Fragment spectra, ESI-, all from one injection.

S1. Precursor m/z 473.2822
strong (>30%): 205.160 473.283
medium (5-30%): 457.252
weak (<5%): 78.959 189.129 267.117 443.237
Ion C28H42O4P-, likely [M-H]- of C28H43O4P; structure open.
Chance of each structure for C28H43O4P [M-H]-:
bis(2,4-ditert-butylphenyl) hydrogen phosphate, CC(C)(C)c1ccc(OP(=O)(O)Oc2ccc(C(C)(C)C)cc2C(C)(C)C)c(C(C)(C)C)c1 44%
bis(3,5-ditert-butyl-4-hydroxyphenyl)phosphinic acid, CC(C)(C)c1cc(P(=O)(O)c2cc(C(C)(C)C)c(O)c(C(C)(C)C)c2)cc(C(C)(C)C)c1O 11%
bis(3,5-ditert-butylphenyl) hydrogen phosphate, CC(C)(C)c1cc(OP(=O)(O)Oc2cc(C(C)(C)C)cc(C(C)(C)C)c2)cc(C(C)(C)C)c1 4%
other 41%
Peaks:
m/z 473.283 precursor
m/z 457.252 C27H38O4P- loss of CH4
m/z 205.160 C14H21O-
m/z 78.959 O3P-

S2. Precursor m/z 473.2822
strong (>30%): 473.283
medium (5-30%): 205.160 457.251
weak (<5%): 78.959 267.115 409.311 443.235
Ion C28H42O4P-, likely [M-H]- of C28H43O4P; structure open.
Chance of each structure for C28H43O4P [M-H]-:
bis(2,4-ditert-butylphenyl) hydrogen phosphate, CC(C)(C)c1ccc(OP(=O)(O)Oc2ccc(C(C)(C)C)cc2C(C)(C)C)c(C(C)(C)C)c1 44%
bis(3,5-ditert-butyl-4-hydroxyphenyl)phosphinic acid, CC(C)(C)c1cc(P(=O)(O)c2cc(C(C)(C)C)c(O)c(C(C)(C)C)c2)cc(C(C)(C)C)c1O 11%
bis(3,5-ditert-butylphenyl) hydrogen phosphate, CC(C)(C)c1cc(OP(=O)(O)Oc2cc(C(C)(C)C)cc(C(C)(C)C)c2)cc(C(C)(C)C)c1 4%
other 41%
Peaks:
m/z 473.283 precursor
m/z 457.251 C27H38O4P- loss of CH4
m/z 443.235 C26H36O4P- loss of C2H6
m/z 267.115 C14H20O3P-
m/z 205.160 C14H21O-
m/z 78.959 O3P-

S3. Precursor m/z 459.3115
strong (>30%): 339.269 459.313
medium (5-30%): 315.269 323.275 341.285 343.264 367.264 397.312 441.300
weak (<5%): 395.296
Composition C28H43O5-; not identified further.
Peaks:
m/z 459.313 precursor
m/z 441.300 C28H41O4- loss of H2O
m/z 397.312 C27H41O2- loss of CH2O3
m/z 395.296 C27H39O2- loss of CH2O2 + H2O
m/z 367.264 C25H35O2- loss of C3H8O3
m/z 343.264 C23H35O2- loss of C5H8O3
m/z 341.285 C24H37O- loss of C4H6O4
m/z 339.269 C24H35O- loss of C4H8O4
m/z 323.275 C24H35- loss of C4H8O5
m/z 315.269 C22H35O- loss of C6H8O4

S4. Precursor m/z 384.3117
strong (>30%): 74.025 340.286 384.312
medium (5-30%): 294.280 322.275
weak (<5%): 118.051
Composition C22H42NO4-; not identified further. Class: Carboxylic acids and derivatives.
Peaks:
m/z 384.312 precursor
m/z 340.286 C20H38NO3- loss of C2H4O
m/z 322.275 C20H36NO2- loss of C2H6O2
m/z 294.280 C19H36NO- loss of C3H6O3
m/z 74.025 C2H4NO2-

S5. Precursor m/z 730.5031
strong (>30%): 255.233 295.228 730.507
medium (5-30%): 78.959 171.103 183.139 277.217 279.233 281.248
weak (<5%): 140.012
Lipid PE 34:2;O (C39H74NO9P, [M-H]-); chains and positions are not fixed.
Peaks:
m/z 730.507 precursor
m/z 295.228 C18H31O3-
m/z 281.248 C18H33O2-
m/z 279.233 C18H31O2-
m/z 277.217 C18H29O2-
m/z 255.233 C16H31O2-
m/z 183.139 C11H19O2-
m/z 171.103 C9H15O3-
m/z 140.012 C2H7NO4P-
m/z 78.959 O3P-

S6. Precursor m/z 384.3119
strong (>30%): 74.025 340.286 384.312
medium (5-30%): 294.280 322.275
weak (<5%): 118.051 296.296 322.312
Composition C22H42NO4-; not identified further.
Peaks:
m/z 384.312 precursor
m/z 340.286 C20H38NO3- loss of C2H4O
m/z 322.275 C20H36NO2- loss of C2H6O2
m/z 296.296 C19H38NO- loss of C3H4O3
m/z 294.280 C19H36NO- loss of C3H6O3
m/z 74.025 C2H4NO2-

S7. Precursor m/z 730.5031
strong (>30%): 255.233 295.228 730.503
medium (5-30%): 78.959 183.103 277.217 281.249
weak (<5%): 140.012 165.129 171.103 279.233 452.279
Lipid PE 34:2;O (C39H74NO9P, [M-H]-); chains and positions are not fixed.
Peaks:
m/z 730.503 precursor
m/z 452.279 C21H43NO7P-
m/z 295.228 C18H31O3-
m/z 281.249 C18H33O2-
m/z 279.233 C18H31O2-
m/z 277.217 C18H29O2-
m/z 255.233 C16H31O2-
m/z 183.103 C10H15O3-
m/z 171.103 C9H15O3-
m/z 165.129 C11H17O-
m/z 140.012 C2H7NO4P-
m/z 78.959 O3P-

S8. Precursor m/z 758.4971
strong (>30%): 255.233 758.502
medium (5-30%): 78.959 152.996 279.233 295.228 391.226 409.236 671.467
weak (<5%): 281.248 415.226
phosphatidylserine; PS 16:0_18:2; C40H74NO10P; [M-H]-.
Peaks:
m/z 758.502 precursor
m/z 671.467 C37H68O8P- loss of C3H5NO2
m/z 415.226 C21H36O6P-
m/z 409.236 C19H38O7P-
m/z 391.226 C19H36O6P-
m/z 295.228 C18H31O3-
m/z 279.233 C18H31O2-
m/z 255.233 C16H31O2-
m/z 152.996 C3H6O5P-
m/z 78.959 O3P-

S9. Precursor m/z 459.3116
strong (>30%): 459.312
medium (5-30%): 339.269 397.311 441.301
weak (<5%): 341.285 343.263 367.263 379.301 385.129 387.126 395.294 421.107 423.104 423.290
Composition C28H43O5-; not identified further.
Peaks:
m/z 459.312 precursor
m/z 441.301 C28H41O4- loss of H2O
m/z 423.290 C28H39O3- loss of 2 H2O
m/z 397.311 C27H41O2- loss of CH2O3
m/z 379.301 C27H39O- loss of CH4O4
m/z 367.263 C25H35O2- loss of C3H8O3
m/z 341.285 C24H37O- loss of C4H6O4
m/z 339.269 C24H35O- loss of C4H8O4

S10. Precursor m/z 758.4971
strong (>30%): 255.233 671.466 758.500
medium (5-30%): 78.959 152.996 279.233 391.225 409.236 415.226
Level 3: PS 16:0_18:2 | C40H74NO10P | [M-H]-.
Peaks:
m/z 758.500 precursor
m/z 671.466 C37H68O8P- loss of C3H5NO2
m/z 415.226 C21H36O6P-
m/z 409.236 C19H38O7P-
m/z 391.225 C19H36O6P-
m/z 279.233 C18H31O2-
m/z 255.233 C16H31O2-
m/z 152.996 C3H6O5P-
m/z 78.959 O3P-

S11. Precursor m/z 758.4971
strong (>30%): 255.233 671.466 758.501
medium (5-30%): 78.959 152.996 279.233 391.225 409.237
[M-H]- of PS 16:0_18:2, C40H74NO10P (rule-based lipid annotation).
Peaks:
m/z 758.501 precursor
m/z 671.466 C37H68O8P- loss of C3H5NO2
m/z 409.237 C19H38O7P-
m/z 391.225 C19H36O6P-
m/z 279.233 C18H31O2-
m/z 255.233 C16H31O2-
m/z 152.996 C3H6O5P-
m/z 78.959 O3P-

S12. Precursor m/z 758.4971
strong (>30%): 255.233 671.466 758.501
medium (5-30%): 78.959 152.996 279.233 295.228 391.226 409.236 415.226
Fragments are those of a phosphatidylserine. Mass fits PS 16:0_18:2, C40H74NO10P, as [M-H]-.
Peaks:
m/z 758.501 precursor
m/z 671.466 C37H68O8P- loss of C3H5NO2
m/z 415.226 C21H36O6P-
m/z 409.236 C19H38O7P-
m/z 391.226 C19H36O6P-
m/z 295.228 C18H31O3-
m/z 279.233 C18H31O2-
m/z 255.233 C16H31O2-
m/z 152.996 C3H6O5P-
m/z 78.959 O3P-

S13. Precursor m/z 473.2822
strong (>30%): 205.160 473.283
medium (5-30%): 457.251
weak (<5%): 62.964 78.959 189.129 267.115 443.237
Composition C28H42O4P-; not identified further.
Peaks:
m/z 473.283 precursor
m/z 457.251 C27H38O4P- loss of CH4
m/z 443.237 C26H36O4P- loss of C2H6
m/z 205.160 C14H21O-
m/z 78.959 O3P-

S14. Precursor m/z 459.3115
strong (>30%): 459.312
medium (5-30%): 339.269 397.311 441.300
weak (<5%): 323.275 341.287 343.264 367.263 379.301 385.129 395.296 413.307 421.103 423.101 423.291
Composition C28H43O5-; not identified further.
Peaks:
m/z 459.312 precursor
m/z 441.300 C28H41O4- loss of H2O
m/z 423.291 C28H39O3- loss of 2 H2O
m/z 413.307 C27H41O3- loss of CH2O2
m/z 397.311 C27H41O2- loss of CH2O3
m/z 395.296 C27H39O2- loss of CH2O2 + H2O
m/z 379.301 C27H39O- loss of CH4O4
m/z 343.264 C23H35O2- loss of C5H8O3
m/z 339.269 C24H35O- loss of C4H8O4
m/z 323.275 C24H35- loss of C4H8O5

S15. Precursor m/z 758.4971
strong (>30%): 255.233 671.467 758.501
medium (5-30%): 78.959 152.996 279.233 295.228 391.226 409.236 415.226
[M-H]- of PS 16:0_18:2, C40H74NO10P (rule-based lipid annotation).
Peaks:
m/z 758.501 precursor
m/z 671.467 C37H68O8P- loss of C3H5NO2
m/z 415.226 C21H36O6P-
m/z 409.236 C19H38O7P-
m/z 391.226 C19H36O6P-
m/z 295.228 C18H31O3-
m/z 279.233 C18H31O2-
m/z 255.233 C16H31O2-
m/z 152.996 C3H6O5P-
m/z 78.959 O3P-

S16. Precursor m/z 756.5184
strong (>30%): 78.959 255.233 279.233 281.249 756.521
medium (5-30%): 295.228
Best ion formula, uncertain: C41H75NO9P-. This ion alone may not settle the call.
Peaks:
m/z 756.521 precursor
m/z 295.228 C18H31O3-
m/z 281.249 C18H33O2-
m/z 279.233 C18H31O2-
m/z 255.233 C16H31O2-
m/z 78.959 O3P-

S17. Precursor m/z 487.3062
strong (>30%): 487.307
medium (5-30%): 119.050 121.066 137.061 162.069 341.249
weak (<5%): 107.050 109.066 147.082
Composition C29H43O6-; not identified further.
Peaks:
m/z 487.307 precursor
m/z 341.249 C23H33O2- loss of C6H10O4
m/z 162.069 C10H10O2-•
m/z 147.082 C10H11O-
m/z 137.061 C8H9O2-
m/z 121.066 C8H9O-
m/z 119.050 C8H7O-
m/z 109.066 C7H9O-
m/z 107.050 C7H7O-

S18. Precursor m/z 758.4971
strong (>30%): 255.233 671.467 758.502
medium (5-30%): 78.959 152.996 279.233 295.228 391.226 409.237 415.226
Head-group and chain ions give phosphatidylserine: PS 16:0_18:2, C40H74NO10P, [M-H]-.
Peaks:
m/z 758.502 precursor
m/z 671.467 C37H68O8P- loss of C3H5NO2
m/z 415.226 C21H36O6P-
m/z 409.237 C19H38O7P-
m/z 391.226 C19H36O6P-
m/z 295.228 C18H31O3-
m/z 279.233 C18H31O2-
m/z 255.233 C16H31O2-
m/z 152.996 C3H6O5P-
m/z 78.959 O3P-

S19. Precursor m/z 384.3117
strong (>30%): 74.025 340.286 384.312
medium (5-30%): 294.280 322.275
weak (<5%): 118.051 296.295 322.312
Composition C22H42NO4-; not identified further.
Peaks:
m/z 384.312 precursor
m/z 340.286 C20H38NO3- loss of C2H4O
m/z 322.312 C21H40NO- loss of CH2O3
m/z 322.275 C20H36NO2- loss of C2H6O2
m/z 296.295 C19H38NO- loss of C3H4O3
m/z 294.280 C19H36NO- loss of C3H6O3
m/z 74.025 C2H4NO2-

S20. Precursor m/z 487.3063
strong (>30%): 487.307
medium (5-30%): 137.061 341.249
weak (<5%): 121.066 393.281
Composition C29H43O6-; not identified further.
Peaks:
m/z 487.307 precursor
m/z 393.281 C27H37O2- loss of C2H6O4
m/z 341.249 C23H33O2- loss of C6H10O4
m/z 137.061 C8H9O2-
m/z 121.066 C8H9O-
